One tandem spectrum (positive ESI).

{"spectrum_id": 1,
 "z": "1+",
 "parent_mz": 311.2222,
 "ms2": [[79.0552,4,"C6H7+"],[91.0563,5,"C7H7+"],[93.0714,6,"C7H9+"],[95.0877,7,"C7H11+"],[105.0723,5,"C8H9+"],[107.0876,6,"C8H11+"],[109.1036,4,"C8H13+"],[117.0714,5,"C9H9+"],[147.1202,4],[165.1276,10,"C11H17O+"],[247.2079,4,"C17H27O+"],[275.2064,6],[293.2125,100,"C18H29O3+"],[294.2111,11]]}
Call: Likely formula C18H30O4 ([M+H]+, ion C18H31O4+). It comes off at 6.2 min.

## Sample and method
Source: Rhinoceros unicornis
Instrument: maXis
Preparation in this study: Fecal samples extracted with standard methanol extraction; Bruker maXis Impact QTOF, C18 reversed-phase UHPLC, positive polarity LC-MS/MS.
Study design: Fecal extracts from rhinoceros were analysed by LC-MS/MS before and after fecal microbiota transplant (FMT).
Method: maXis C18 UHPLC positive
Material: feces
Extract: methanol
Dataset: SD Zoo - Rhino FMT - Maxis
